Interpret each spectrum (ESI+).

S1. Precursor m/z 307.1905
  [105.070,376] C8H9+
  [119.086,361] C9H11+ (loss of C9H16O4)
  [133.101,380] C10H13+ (loss of C8H14O4)
  [145.101,350]
  [157.101,500] C12H13+ (loss of C6H14O4)
  [161.096,683] C11H13O+ (loss of C7H14O3)
  [169.102,418]
  [173.096,350] C12H13O+ (loss of C6H14O3)
  [183.117,338]
  [197.133,496] C15H17+ (loss of C3H10O4)
  [211.149,947] C16H19+ (loss of C2H8O4)
  [215.144,491] C15H19O+ (loss of C3H8O3)
  [229.159,665] C16H21O+ (loss of C2H6O3)
  [239.143,501] C17H19O+ (loss of CH8O3)
  [257.154,895] C17H21O2+ (loss of CH6O2)
  [261.040,402]
  [275.164,656] C17H23O3+ (loss of CH4O)
  [289.180,999] C18H25O3+ (loss of H2O)
Result: Ion formula C18H27O4+; adduct and structure open. tR 5.7 min.

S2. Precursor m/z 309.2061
  [81.070,453] C6H9+
  [93.070,497] C7H9+
  [105.070,513] C8H9+
  [107.086,606] C8H11+
  [115.076,433] C6H11O2+ (loss of C12H18O2)
  [119.086,571] C9H11+ (loss of C9H18O4)
  [133.101,596] C10H13+ (loss of C8H16O4)
  [145.101,671]
  [157.102,623] C12H13+ (loss of C6H16O4)
  [159.117,522] C12H15+ (loss of C6H14O4)
  [171.117,490]
  [199.148,697] C15H19+ (loss of C3H10O4)
  [213.164,665] C16H21+ (loss of C2H8O4)
  [231.175,434] C16H23O+ (loss of C2H6O3)
  [241.159,787] C17H21O+ (loss of CH8O3)
  [259.169,654] C17H23O2+ (loss of CH6O2)
  [261.073,538]
  [309.207,999] C18H29O4+ (precursor)
Result: Ion formula C18H29O4+; adduct and structure open. tR 5.7 min.

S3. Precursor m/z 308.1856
  [114.128,226]
  [131.086,202]
  [143.086,192] C11H11+ (loss of C6H15NO4)
  [145.102,178]
  [157.102,250] C12H13+ (loss of C5H13NO4)
  [185.097,130]
  [185.133,282] C14H17+ (loss of C3H9NO4)
  [199.112,145] C14H15O+ (loss of C3H11NO3)
  [199.149,358] C15H19+ (loss of C2H7NO4)
  [209.133,207] C16H17+ (loss of CH9NO4)
  [213.128,207] C15H17O+ (loss of C2H9NO3)
  [217.159,171] C15H21O+ (loss of C2H5NO3)
  [227.144,468] C16H19O+ (loss of CH7NO3)
  [245.154,362] C16H21O2+ (loss of CH5NO2)
  [255.139,292] C17H19O2+ (loss of 2 H2O + NH3)
  [260.070,400]
  [291.159,999] C17H23O4+ (loss of NH3)
  [308.188,243] C17H26NO4+ (precursor)
Result: Ion formula C17H26NO4+; adduct and structure open. tR 5.7 min.

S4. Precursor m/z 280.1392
  [101.023,73] C4H5O3+ (loss of C7H17NO4)
  [111.008,45] C5H3O3+ (loss of C6H19NO4)
  [129.018,999] C5H5O4+ (loss of C6H17NO3)
  [139.003,66]
  [143.034,483] C6H7O4+ (loss of C5H15NO3)
  [171.029,74]
  [185.081,838] C9H13O4+ (loss of C2H9NO3)
  [203.092,82] C9H15O5+ (loss of C2H7NO2)
  [217.107,183] C10H17O5+ (loss of CH5NO2)
Result: Likely formula C11H18O7 ([M+NH4]+, ion C11H22NO7+). tR 5.7 min.
Ranked candidates for C11H18O7 [M+NH4]+: CCCCOC(=O)CC(O)(CC(=O)OC)C(=O)O (in silico) 0.07; CCCCOC(=O)CC(O)(CC(=O)O)C(=O)OC (in silico) 0.06; not listed 0.87

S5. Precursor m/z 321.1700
  [81.070,167] C6H9+
  [109.065,126] C7H9O+
  [129.018,999] C5H5O4+ (loss of C13H20O)
  [139.003,130]
  [157.014,244] C6H5O5+ (loss of C12H20)
  [183.117,201] C14H15+ (loss of C4H10O5)
  [185.081,376] C9H13O4+ (loss of C9H12O)
  [197.133,172] C15H17+ (loss of C3H8O5)
  [199.112,125] C14H15O+ (loss of C4H10O4)
  [207.118,126] C16H15+ (loss of C2H10O5)
  [211.112,253] C15H15O+ (loss of C3H10O4)
  [225.128,269] C16H17O+ (loss of C2H8O4)
  [243.138,183] C16H19O2+ (loss of C2H6O3)
  [253.123,169] C17H17O2+ (loss of CH8O3)
  [271.133,121] C17H19O3+ (loss of CH6O2)
  [285.149,137] C18H21O3+ (loss of 2 H2O)
  [303.160,138] C18H23O4+ (loss of H2O)
  [321.171,168] C18H25O5+ (precursor)
Result: Ion formula C18H25O5+; adduct and structure open. tR 5.7 min.

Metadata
Source given for the study: environmental samples
MS platform: Q Exactive
Preparation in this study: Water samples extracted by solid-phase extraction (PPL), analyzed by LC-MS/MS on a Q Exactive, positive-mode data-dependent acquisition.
Setting: coral reef, Moorea
Material: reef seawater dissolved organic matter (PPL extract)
Extract: solid-phase extraction (PPL)
Dataset: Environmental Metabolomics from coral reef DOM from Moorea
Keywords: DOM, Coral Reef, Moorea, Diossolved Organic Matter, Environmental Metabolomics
